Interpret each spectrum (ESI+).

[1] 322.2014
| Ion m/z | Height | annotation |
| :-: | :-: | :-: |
| 83.0493 | 58 |  |
| 119.0855 | 70 | C9H11+ |
| 187.1117 | 81 | C13H15O+ |
| 189.1275 | 41 | C13H17O+ |
| 227.1429 | 62 | C16H19O+ |
| 241.1589 | 54 | C17H21O+ |
| 269.1537 | 67 | C18H21O2+ |
| 287.1642 | 999 | C18H23O3+ |
| 305.1747 | 246 | C18H25O4+ |
| 322.2023 | 148 | precursor |
Interpretation: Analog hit: Psilostachyin B | C=C1C(=O)OC2C1CCC(C)=C1CCC(=O)OC12C | [M+NH4]+ | delta +42.0470 | +C3H6. (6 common, 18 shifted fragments) That gives C18H24O4 ([M+NH4]+). The link is tentative. Eluted at 8.5 min.

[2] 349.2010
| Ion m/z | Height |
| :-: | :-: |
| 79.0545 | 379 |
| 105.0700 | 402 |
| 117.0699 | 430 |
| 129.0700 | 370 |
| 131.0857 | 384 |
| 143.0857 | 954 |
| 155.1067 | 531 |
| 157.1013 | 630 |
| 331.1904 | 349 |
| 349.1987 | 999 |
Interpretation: Unassigned. Eluted at 8.7 min.

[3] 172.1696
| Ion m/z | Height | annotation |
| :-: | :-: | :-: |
| 109.1013 | 38 | C8H13+ |
| 116.1071 | 185 | C6H14NO+ |
| 130.1591 | 187 | C8H20N+ |
| 172.1696 | 999 | precursor |
Interpretation: C10H22NO+; most likely C10H21NO as [M+H]+. No structure assigned. Likely class: Carboxylic acids and derivatives. Eluted at 8.4 min.
Candidates for C10H21NO [M+H]+, with the chance of each: 0.17 N,N-Dibutylacetamide, CCCCN(CCCC)C(C)=O; 0.83 something else

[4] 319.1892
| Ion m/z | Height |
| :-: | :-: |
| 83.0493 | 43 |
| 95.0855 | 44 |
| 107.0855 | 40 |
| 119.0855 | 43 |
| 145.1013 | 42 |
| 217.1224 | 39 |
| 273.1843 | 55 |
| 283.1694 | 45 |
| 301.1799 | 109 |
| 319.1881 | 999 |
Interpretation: Not annotated. Eluted at 8.7 min.

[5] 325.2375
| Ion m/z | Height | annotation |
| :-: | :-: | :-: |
| 105.0700 | 409 | C8H9+ |
| 159.1170 | 428 | C12H15+ |
| 161.1326 | 587 | C12H17+ |
| 173.1326 | 599 | C13H17+ |
| 185.1326 | 562 |  |
| 187.1481 | 490 |  |
| 259.2059 | 836 | C18H27O+ |
| 271.2058 | 809 | C19H27O+ |
| 289.2162 | 999 | C19H29O2+ |
| 307.2267 | 407 | C19H31O3+ |
Interpretation: The ion is C19H33O4+. Eluted at 8.5 min.

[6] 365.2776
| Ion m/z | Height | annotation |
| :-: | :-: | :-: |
| 95.0858 | 12 |  |
| 126.0526 | 414 | C4H9NNaO2+ |
| 240.2323 | 264 | C15H30NO+ |
| 262.2143 | 417 | C15H29NNaO+ |
| 304.9630 | 51 |  |
| 307.2722 | 525 | C17H36N2NaO+ |
| 321.2872 | 11 |  |
| 347.1840 | 11 |  |
| 365.2776 | 999 | precursor |
Interpretation: Lauramidopropyl betaine, CCCCCCCCCCCC(=O)NCCC[N+](C)(C)CC(=O)[O-] or a close isomer (C19H38N2O3, [M+Na]+). Eluted at 8.6 min.
Candidates for C19H38N2O3 [M+Na]+, with the chance of each: 0.94 Lauramidopropyl betaine, CCCCCCCCCCCC(=O)NCCC[N+](C)(C)CC(=O)[O-]; 0.06 something else

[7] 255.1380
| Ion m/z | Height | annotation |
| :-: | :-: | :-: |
| 95.0855 | 67 | C7H11+ |
| 109.1013 | 68 | C8H13+ |
| 123.0805 | 67 |  |
| 131.0492 | 132 | C9H7O+ |
| 131.0856 | 85 | C10H11+ |
| 137.0962 | 72 | C9H13O+ |
| 159.0807 | 69 | C11H11O+ |
| 195.1382 | 116 |  |
| 219.1180 | 116 |  |
| 255.1384 | 999 | precursor |
Interpretation: C17H19O2+; most likely C17H18O2 as [M+H]+. No structure assigned. Eluted at 8.9 min.

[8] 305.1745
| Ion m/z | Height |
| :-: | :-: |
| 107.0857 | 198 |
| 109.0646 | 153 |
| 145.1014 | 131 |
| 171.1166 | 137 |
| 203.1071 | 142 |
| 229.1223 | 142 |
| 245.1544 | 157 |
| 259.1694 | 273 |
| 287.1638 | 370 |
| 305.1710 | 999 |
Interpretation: Unknown. Eluted at 8.8 min.

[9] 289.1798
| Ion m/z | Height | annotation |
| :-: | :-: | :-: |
| 85.0286 | 291 | C4H5O2+ |
| 107.0856 | 149 | C8H11+ |
| 109.1013 | 177 | C8H13+ |
| 133.1013 | 503 | C10H13+ |
| 145.1014 | 140 | C11H13+ |
| 151.0755 | 606 | C9H11O2+ |
| 151.1117 | 200 | C10H15O+ |
| 169.0497 | 191 |  |
| 271.1694 | 999 | C18H23O2+ |
| 289.1796 | 592 | precursor |
Interpretation: The ion is C18H25O3+. Eluted at 8.3 min.

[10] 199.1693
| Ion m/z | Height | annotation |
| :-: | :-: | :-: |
| 81.0701 | 669 | C6H9+ |
| 83.0857 | 154 | C6H11+ |
| 93.0700 | 201 | C7H9+ |
| 95.0856 | 239 | C7H11+ |
| 99.0805 | 114 | C6H11O+ |
| 107.0856 | 399 | C8H11+ |
| 121.1012 | 281 | C9H13+ |
| 123.1169 | 295 | C9H15+ |
| 163.1482 | 320 | C12H19+ |
| 199.1693 | 999 | precursor |
Interpretation: The ion is C12H23O2+. Eluted at 8.7 min.

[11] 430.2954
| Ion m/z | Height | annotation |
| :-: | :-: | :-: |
| 93.0700 | 135 | C7H9+ |
| 95.0492 | 194 | C6H7O+ |
| 96.0808 | 834 | C6H10N+ |
| 107.0855 | 102 | C8H11+ |
| 109.0649 | 145 | C7H9O+ |
| 109.1013 | 118 | C8H13+ |
| 112.0758 | 695 | C6H10NO+ |
| 119.0857 | 121 | C9H11+ |
| 121.0649 | 108 | C8H9O+ |
| 430.2951 | 999 | precursor |
Interpretation: The ion is C26H40NO4+. Eluted at 8.2 min.

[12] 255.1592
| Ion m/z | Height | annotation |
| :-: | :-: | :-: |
| 95.0855 | 47 | C7H11+ |
| 109.1012 | 176 | C8H13+ |
| 137.0961 | 66 | C9H13O+ |
| 139.0753 | 121 | C8H11O2+ |
| 149.1326 | 116 | C11H17+ |
| 151.1481 | 113 | C11H19+ |
| 167.1431 | 85 | C11H19O+ |
| 191.1431 | 42 | C13H19O+ |
| 195.1380 | 999 | C12H19O2+ |
| 255.1595 | 91 | precursor |
Interpretation: The ion is C14H23O4+. Eluted at 8.5 min.

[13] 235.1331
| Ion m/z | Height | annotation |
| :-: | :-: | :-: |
| 119.0856 | 109 | C9H11+ |
| 133.1012 | 187 | C10H13+ |
| 147.0806 | 137 | C10H11O+ |
| 161.0599 | 111 | C10H9O2+ |
| 161.0963 | 456 | C11H13O+ |
| 175.1116 | 179 | C12H15O+ |
| 193.1227 | 93 | C12H17O2+ |
| 203.1068 | 344 | C13H15O2+ |
| 217.1228 | 132 | C14H17O2+ |
| 235.1329 | 999 | precursor |
Interpretation: The ion is C14H19O3+. Eluted at 8.4 min.

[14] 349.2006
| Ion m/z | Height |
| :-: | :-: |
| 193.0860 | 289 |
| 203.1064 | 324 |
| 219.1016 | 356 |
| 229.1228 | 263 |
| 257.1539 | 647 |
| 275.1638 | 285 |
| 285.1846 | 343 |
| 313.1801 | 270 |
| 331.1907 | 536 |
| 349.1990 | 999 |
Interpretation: No annotation. Eluted at 8.9 min.

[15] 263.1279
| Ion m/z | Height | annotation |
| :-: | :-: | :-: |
| 119.0856 | 301 | C9H11+ |
| 121.1011 | 251 | C9H13+ |
| 137.0233 | 798 | C7H5O3+ |
| 159.1171 | 281 | C12H15+ |
| 203.1066 | 366 | C13H15O2+ |
| 203.1428 | 249 |  |
| 217.1588 | 302 |  |
| 221.1175 | 999 | C13H17O3+ |
| 245.1535 | 492 |  |
| 263.1275 | 984 | precursor |
Interpretation: The ion is C15H19O4+. Eluted at 9.0 min.

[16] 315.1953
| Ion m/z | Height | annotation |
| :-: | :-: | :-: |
| 95.0857 | 54 | C7H11+ |
| 107.0858 | 54 | C8H11+ |
| 109.1013 | 51 | C8H13+ |
| 133.1012 | 53 | C10H13+ |
| 145.1014 | 60 | C11H13+ |
| 159.1167 | 61 | C12H15+ |
| 173.0966 | 73 | C12H13O+ |
| 297.1486 | 54 |  |
| 297.1848 | 220 | C20H25O2+ |
| 315.1954 | 999 | precursor |
Interpretation: The ion is C20H27O3+. Eluted at 8.8 min.
Candidates, with the chance of each: 0.16 4-Oxoretinoic acid, CC(C=CC1=C(C)C(=O)CCC1(C)C)=CC=CC(C)=CC(=O)O as [M+H]+; 0.03 xeniolide A, C=C1CC(O)C=C(C)CCC2C(=CC=CC(C)(C)O)C(=O)OCC12 as [M+H-H2O]+; 0.81 something else

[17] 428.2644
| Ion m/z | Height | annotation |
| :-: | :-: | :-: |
| 83.0493 | 240 | C5H7O+ |
| 95.0492 | 293 | C6H7O+ |
| 95.0856 | 160 | C7H11+ |
| 107.0856 | 122 | C8H11+ |
| 109.0648 | 233 | C7H9O+ |
| 123.0805 | 145 |  |
| 137.0961 | 116 | C9H13O+ |
| 157.0862 | 186 | C8H13O3+ |
| 165.0911 | 999 | C10H13O2+ |
| 197.1172 | 594 | C11H17O3+ |
Interpretation: The ion is C22H38NO7+. Eluted at 8.5 min.

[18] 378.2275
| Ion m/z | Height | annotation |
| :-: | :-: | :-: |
| 93.0700 | 110 | C7H9+ |
| 95.0492 | 688 | C6H7O+ |
| 95.0855 | 209 | C7H11+ |
| 121.1012 | 308 | C9H13+ |
| 137.0961 | 215 | C9H13O+ |
| 139.1118 | 328 | C9H15O+ |
| 149.0962 | 79 | C10H13O+ |
| 156.1383 | 69 | C9H18NO+ |
| 165.0911 | 999 | C10H13O2+ |
| 378.2298 | 103 | precursor |
Interpretation: The ion is C21H32NO5+. Eluted at 8.8 min.

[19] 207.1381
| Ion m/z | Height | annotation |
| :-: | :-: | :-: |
| 85.0286 | 131 | C4H5O2+ |
| 109.1012 | 88 | C8H13+ |
| 119.0856 | 72 | C9H11+ |
| 123.1168 | 112 | C9H15+ |
| 147.1169 | 74 | C11H15+ |
| 149.0963 | 81 | C10H13O+ |
| 151.1119 | 75 | C10H15O+ |
| 161.1326 | 66 | C12H17+ |
| 189.1273 | 115 | C13H17O+ |
| 207.1381 | 999 | precursor |
Interpretation: The ion is C13H19O2+. Eluted at 8.4 min.

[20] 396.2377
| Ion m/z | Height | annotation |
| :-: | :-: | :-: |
| 83.0493 | 999 | C5H7O+ |
| 95.0492 | 148 | C6H7O+ |
| 95.0856 | 183 | C7H11+ |
| 107.0856 | 128 | C8H11+ |
| 121.1012 | 142 | C9H13+ |
| 123.0805 | 155 |  |
| 139.1119 | 118 | C9H15O+ |
| 165.0911 | 353 | C10H13O2+ |
| 179.1432 | 305 | C12H19O+ |
| 396.2365 | 205 | precursor |
Interpretation: The ion is C21H34NO6+. Eluted at 8.2 min.

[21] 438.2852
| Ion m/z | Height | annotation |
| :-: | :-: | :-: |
| 95.0856 | 102 | C7H11+ |
| 109.0649 | 117 | C7H9O+ |
| 111.0805 | 50 | C7H11O+ |
| 189.1274 | 51 | C13H17O+ |
| 207.1379 | 64 | C13H19O2+ |
| 224.1646 | 55 | C13H22NO2+ |
| 242.1752 | 209 | C13H24NO3+ |
| 384.2535 | 193 | C24H34NO3+ |
| 402.2641 | 999 | C24H36NO4+ |
| 420.2746 | 734 | C24H38NO5+ |
Interpretation: The ion is C24H40NO6+. Eluted at 8.9 min.

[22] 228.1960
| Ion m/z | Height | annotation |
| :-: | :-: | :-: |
| 81.0701 | 374 | C6H9+ |
| 83.0857 | 394 | C6H11+ |
| 93.0700 | 119 | C7H9+ |
| 95.0856 | 999 | C7H11+ |
| 97.1012 | 248 | C7H13+ |
| 109.1013 | 632 | C8H13+ |
| 119.0856 | 160 | C9H11+ |
| 133.1012 | 230 | C10H13+ |
| 175.1482 | 679 | C13H19+ |
| 193.1588 | 254 | C13H21O+ |
Interpretation: The ion is C13H26NO2+. Likely class: Fatty Acyls. Eluted at 8.3 min.

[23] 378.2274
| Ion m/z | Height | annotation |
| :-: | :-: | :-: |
| 95.0492 | 645 | C6H7O+ |
| 95.0856 | 298 | C7H11+ |
| 107.0856 | 431 | C8H11+ |
| 121.1012 | 290 | C9H13+ |
| 123.0805 | 240 |  |
| 137.0963 | 211 | C9H13O+ |
| 139.1118 | 304 | C9H15O+ |
| 163.1120 | 332 | C11H15O+ |
| 165.0911 | 999 | C10H13O2+ |
| 360.2187 | 229 |  |
Interpretation: The ion is C21H32NO5+. Eluted at 8.2 min.

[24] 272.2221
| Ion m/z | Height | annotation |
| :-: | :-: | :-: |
| 81.0700 | 82 | C6H9+ |
| 95.0856 | 151 | C7H11+ |
| 109.1012 | 126 | C8H13+ |
| 121.1011 | 82 | C9H13+ |
| 139.0753 | 82 | C8H11O2+ |
| 191.1792 | 77 | C14H23+ |
| 195.1379 | 129 | C12H19O2+ |
| 208.2061 | 224 | C14H26N+ |
| 254.2115 | 999 | C15H28NO2+ |
| 255.1595 | 194 |  |
Interpretation: C15H30NO3+; most likely C15H29NO3 as [M+H]+. No structure assigned. Eluted at 8.9 min.
Candidates for C15H29NO3 [M+H]+, with the chance of each: 0.16 15-amino-15-oxopentadecanoic acid, NC(=O)CCCCCCCCCCCCCC(=O)O (in silico); 0.84 something else

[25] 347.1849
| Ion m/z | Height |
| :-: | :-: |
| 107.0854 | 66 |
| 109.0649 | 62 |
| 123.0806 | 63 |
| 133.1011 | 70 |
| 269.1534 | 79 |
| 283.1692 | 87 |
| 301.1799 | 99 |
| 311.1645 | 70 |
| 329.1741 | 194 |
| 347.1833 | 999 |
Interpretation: No annotation. Eluted at 8.4 min.

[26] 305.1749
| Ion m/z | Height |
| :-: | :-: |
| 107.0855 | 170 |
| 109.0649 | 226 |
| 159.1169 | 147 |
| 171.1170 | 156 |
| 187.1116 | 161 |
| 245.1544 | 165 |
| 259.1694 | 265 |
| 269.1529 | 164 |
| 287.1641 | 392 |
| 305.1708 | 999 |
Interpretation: No confident match or formula. Eluted at 8.6 min.

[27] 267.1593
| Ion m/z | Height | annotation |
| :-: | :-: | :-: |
| 95.0492 | 141 | C6H7O+ |
| 103.0391 | 316 | C4H7O3+ |
| 109.0648 | 160 | C7H9O+ |
| 121.1012 | 166 | C9H13+ |
| 123.0805 | 126 |  |
| 165.1275 | 999 | C11H17O+ |
| 193.0860 | 300 | C11H13O3+ |
| 203.1431 | 143 | C14H19O+ |
| 249.1487 | 533 | C15H21O3+ |
| 267.1589 | 632 | precursor |
Interpretation: The ion is C15H23O4+. Eluted at 8.6 min.

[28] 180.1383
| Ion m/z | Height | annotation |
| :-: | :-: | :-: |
| 93.0698 | 8 |  |
| 97.9914 | 25 |  |
| 110.0602 | 13 | C6H8NO+ |
| 111.0680 | 7 |  |
| 116.0018 | 21 |  |
| 124.0758 | 209 | C7H10NO+ |
| 136.0758 | 10 | C8H10NO+ |
| 137.0836 | 159 | C8H11NO+• |
| 138.0913 | 24 | C8H12NO+ |
| 180.1384 | 999 | precursor |
Interpretation: The ion is C11H18NO+. Eluted at 8.7 min.

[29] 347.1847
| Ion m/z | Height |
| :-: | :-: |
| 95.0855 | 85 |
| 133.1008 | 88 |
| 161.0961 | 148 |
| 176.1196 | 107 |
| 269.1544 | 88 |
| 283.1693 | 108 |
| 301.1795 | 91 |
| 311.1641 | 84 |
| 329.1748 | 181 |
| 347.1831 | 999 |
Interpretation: Unassigned. Eluted at 8.5 min.

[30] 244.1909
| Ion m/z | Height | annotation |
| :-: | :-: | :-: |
| 81.0701 | 69 | C6H9+ |
| 83.0857 | 79 | C6H11+ |
| 93.0699 | 66 | C7H9+ |
| 107.0855 | 61 | C8H11+ |
| 149.1326 | 279 | C11H17+ |
| 159.1169 | 60 | C12H15+ |
| 166.1591 | 210 | C11H20N+ |
| 167.1431 | 145 | C11H19O+ |
| 194.1539 | 56 | C12H20NO+ |
| 212.1646 | 999 | C12H22NO2+ |
Interpretation: C13H26NO3+; most likely C13H25NO3 as [M+H]+. No structure assigned. Likely class: Fatty Acyls. Eluted at 8.3 min.

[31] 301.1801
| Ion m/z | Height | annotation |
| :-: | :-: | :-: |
| 95.0855 | 161 | C7H11+ |
| 97.0648 | 141 | C6H9O+ |
| 107.0856 | 156 | C8H11+ |
| 119.0856 | 122 | C9H11+ |
| 123.0804 | 140 |  |
| 255.1382 | 159 | C17H19O2+ |
| 255.1732 | 132 |  |
| 283.1342 | 183 |  |
| 283.1694 | 292 | C19H23O2+ |
| 301.1790 | 999 | precursor |
Interpretation: The ion is C19H25O3+. Eluted at 8.6 min.

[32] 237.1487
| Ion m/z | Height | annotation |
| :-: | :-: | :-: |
| 109.0648 | 177 | C7H9O+ |
| 137.0962 | 170 |  |
| 163.0755 | 170 | C10H11O2+ |
| 177.1273 | 171 | C12H17O+ |
| 179.1069 | 195 |  |
| 191.1430 | 999 | C13H19O+ |
| 205.1223 | 177 |  |
| 207.1380 | 569 | C13H19O2+ |
| 219.1381 | 446 | C14H19O2+ |
| 237.1485 | 412 | precursor |
Interpretation: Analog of Terrecyclic Acid (C=C1C(=O)CC2C3CCC(C(=O)O)C12CC3(C)C); mass difference -12.0000, -C. (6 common, 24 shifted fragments) Likely C14H20O3, observed as [M+H]+. The scaffold is a hypothesis. Eluted at 8.7 min.

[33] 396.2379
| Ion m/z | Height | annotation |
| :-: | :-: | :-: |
| 83.0493 | 894 | C5H7O+ |
| 95.0492 | 483 | C6H7O+ |
| 95.0856 | 304 | C7H11+ |
| 121.1012 | 294 | C9H13+ |
| 123.0804 | 171 |  |
| 139.1117 | 396 | C9H15O+ |
| 165.0911 | 999 | C10H13O2+ |
| 179.1431 | 330 | C12H19O+ |
| 378.2278 | 254 | C21H32NO5+ |
| 396.2402 | 199 | precursor |
Interpretation: The ion is C21H34NO6+. Eluted at 8.8 min.

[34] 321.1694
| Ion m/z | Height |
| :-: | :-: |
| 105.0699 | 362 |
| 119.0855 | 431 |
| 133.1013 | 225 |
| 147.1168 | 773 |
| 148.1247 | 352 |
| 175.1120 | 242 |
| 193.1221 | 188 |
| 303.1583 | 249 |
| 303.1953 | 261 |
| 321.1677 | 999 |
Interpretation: Unknown. Eluted at 8.7 min.

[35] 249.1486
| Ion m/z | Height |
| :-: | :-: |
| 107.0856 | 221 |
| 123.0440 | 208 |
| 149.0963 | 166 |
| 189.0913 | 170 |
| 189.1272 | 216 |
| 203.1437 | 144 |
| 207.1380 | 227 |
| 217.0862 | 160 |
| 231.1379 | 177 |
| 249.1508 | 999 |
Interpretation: Unknown. Eluted at 8.6 min.

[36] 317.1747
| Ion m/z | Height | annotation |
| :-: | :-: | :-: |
| 95.0856 | 469 | C7H11+ |
| 99.0805 | 273 | C6H11O+ |
| 107.0856 | 236 | C8H11+ |
| 109.1013 | 338 | C8H13+ |
| 113.0962 | 390 | C7H13O+ |
| 135.1169 | 213 | C10H15+ |
| 157.1224 | 263 | C9H17O2+ |
| 161.0962 | 200 | C11H13O+ |
| 299.1644 | 254 | C19H23O3+ |
| 317.1736 | 999 | precursor |
Interpretation: The ion is C19H25O4+. Eluted at 8.3 min.

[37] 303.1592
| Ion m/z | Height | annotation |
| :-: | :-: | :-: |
| 201.0911 | 160 | C13H13O2+ |
| 202.0989 | 130 | C13H14O2+• |
| 203.1066 | 235 | C13H15O2+ |
| 227.1070 | 128 | C15H15O2+ |
| 242.2389 | 197 |  |
| 243.1385 | 129 | C16H19O2+ |
| 245.1174 | 600 | C15H17O3+ |
| 261.1490 | 160 | C16H21O3+ |
| 285.1483 | 96 | C18H21O3+ |
| 303.1586 | 999 | precursor |
Interpretation: The ion is C18H23O4+. Eluted at 8.8 min.

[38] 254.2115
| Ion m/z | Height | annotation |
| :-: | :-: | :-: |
| 81.0702 | 161 | C6H9+ |
| 95.0856 | 271 | C7H11+ |
| 109.1014 | 217 | C8H13+ |
| 121.1010 | 175 | C9H13+ |
| 135.1167 | 203 | C10H15+ |
| 138.1281 | 120 | C9H16N+ |
| 152.1438 | 123 | C10H18N+ |
| 191.1793 | 124 | C14H23+ |
| 208.2062 | 390 | C14H26N+ |
| 254.2116 | 999 | precursor |
Interpretation: The ion is C15H28NO2+. Eluted at 8.8 min.

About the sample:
Source given for the study: environmental samples
MS platform: Q Exactive
Run details: extract: PPL solid-phase extraction, methanol eluate; material: seawater dissolved organic matter extract; setting: dark incubation experiment; time: initial
Project: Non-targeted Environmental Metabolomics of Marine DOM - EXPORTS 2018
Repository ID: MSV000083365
